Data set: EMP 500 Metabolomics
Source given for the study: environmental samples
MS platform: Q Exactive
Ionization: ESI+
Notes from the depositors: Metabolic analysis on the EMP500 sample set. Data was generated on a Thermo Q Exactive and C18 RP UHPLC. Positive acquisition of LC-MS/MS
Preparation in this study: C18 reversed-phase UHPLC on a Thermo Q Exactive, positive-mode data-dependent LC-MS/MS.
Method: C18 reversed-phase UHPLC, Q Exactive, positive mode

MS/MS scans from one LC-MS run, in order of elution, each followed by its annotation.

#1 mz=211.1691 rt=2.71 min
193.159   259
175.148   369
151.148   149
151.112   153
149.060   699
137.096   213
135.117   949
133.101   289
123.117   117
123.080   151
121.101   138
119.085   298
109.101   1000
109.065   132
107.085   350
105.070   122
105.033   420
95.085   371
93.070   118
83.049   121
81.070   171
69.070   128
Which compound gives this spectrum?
C13H23O2+; most likely C13H22O2 as [M+H]+. No structure assigned. Confidence 0.97.

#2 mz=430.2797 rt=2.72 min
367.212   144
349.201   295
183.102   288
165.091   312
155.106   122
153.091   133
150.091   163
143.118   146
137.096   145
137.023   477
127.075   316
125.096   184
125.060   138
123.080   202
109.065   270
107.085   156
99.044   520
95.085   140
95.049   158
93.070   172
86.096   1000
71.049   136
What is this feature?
Composition C22H40NO7+; not identified further. Confidence 0.99.

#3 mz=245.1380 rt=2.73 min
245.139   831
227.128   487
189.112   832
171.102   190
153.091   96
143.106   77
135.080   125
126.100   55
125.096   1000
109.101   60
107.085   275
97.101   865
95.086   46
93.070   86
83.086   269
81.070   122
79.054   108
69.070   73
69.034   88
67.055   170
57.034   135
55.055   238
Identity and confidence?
Composition C12H21O5+; not identified further. Confidence 1.00.

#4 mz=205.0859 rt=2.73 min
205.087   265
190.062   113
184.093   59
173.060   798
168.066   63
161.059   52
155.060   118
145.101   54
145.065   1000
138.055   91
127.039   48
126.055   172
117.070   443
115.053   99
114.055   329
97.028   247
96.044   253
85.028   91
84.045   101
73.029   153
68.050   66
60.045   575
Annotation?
Composition C12H13O3+; not identified further. Confidence 1.00.

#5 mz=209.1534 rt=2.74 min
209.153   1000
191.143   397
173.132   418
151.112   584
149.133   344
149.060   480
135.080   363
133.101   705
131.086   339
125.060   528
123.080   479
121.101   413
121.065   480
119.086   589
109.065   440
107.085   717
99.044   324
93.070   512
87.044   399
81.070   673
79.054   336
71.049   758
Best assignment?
Composition C13H21O2+; not identified further. Confidence 1.00.

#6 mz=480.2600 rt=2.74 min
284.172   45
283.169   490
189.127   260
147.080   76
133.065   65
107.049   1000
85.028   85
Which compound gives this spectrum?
C25H34O8, seen as [M+NH4]+. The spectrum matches 2-[1,7-bis(4-hydroxyphenyl)heptan-3-yloxy]-6-(hydroxymethyl)oxane-3,4,5-triol, C(CCCC(CCc1ccc(O)cc1)OC1OC(CO)C(O)C(O)C1O)c1ccc(O)cc1 (MSI level 2). Stereochemistry is not determined.

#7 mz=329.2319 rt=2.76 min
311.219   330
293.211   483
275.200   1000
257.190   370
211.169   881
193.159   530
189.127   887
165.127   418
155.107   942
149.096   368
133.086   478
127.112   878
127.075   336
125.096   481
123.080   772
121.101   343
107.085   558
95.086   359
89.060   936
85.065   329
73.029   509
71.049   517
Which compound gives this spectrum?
C18H33O5+; most likely C18H32O5 as [M+H]+. No structure assigned. Confidence 0.83.

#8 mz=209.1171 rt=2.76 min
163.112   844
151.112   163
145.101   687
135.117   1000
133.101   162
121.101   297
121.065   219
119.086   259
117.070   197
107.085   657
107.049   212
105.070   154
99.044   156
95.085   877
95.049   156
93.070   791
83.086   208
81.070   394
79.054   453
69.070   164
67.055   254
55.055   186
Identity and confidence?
Composition C12H17O3+; not identified further. Confidence 1.00.

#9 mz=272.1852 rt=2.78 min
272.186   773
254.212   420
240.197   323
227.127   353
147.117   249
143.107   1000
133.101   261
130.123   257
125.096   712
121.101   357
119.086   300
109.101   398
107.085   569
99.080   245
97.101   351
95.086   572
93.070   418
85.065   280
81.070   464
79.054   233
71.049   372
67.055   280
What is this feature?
Composition C14H26NO4+; not identified further. Confidence 0.98.

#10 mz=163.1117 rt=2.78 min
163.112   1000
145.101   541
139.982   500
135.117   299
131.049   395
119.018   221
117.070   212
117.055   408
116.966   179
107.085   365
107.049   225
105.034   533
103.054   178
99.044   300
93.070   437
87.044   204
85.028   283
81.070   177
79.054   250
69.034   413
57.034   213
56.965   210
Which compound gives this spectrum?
Composition C11H15O+; not identified further. Confidence 0.99.
Candidates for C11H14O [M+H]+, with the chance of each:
- 2-[(1R)-cyclohepta-2,5-dien-1-yl]-3-ethenyloxirane, C=CC1OC1C1C=CCC=CC1: 0.14
- 2-ethenyl-3-[(1R,5S)-5-ethenylcyclopent-2-en-1-yl]oxirane, C=CC1CC=CC1C1OC1C=C: 0.08
- C=CC1OC1C1C=CC=CCC1 (in silico): 0.03
- not listed: 0.75

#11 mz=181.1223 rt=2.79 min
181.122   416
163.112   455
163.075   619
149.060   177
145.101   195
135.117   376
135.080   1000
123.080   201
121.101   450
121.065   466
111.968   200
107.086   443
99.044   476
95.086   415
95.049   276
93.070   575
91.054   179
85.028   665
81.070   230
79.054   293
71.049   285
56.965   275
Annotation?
Composition C11H17O2+; not identified further. Confidence 0.99.

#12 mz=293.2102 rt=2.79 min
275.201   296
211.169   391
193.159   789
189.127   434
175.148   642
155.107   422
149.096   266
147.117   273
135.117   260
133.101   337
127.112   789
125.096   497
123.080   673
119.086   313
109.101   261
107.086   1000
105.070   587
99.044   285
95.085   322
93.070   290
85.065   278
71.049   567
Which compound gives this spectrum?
Composition C18H29O3+; not identified further. Confidence 1.00.
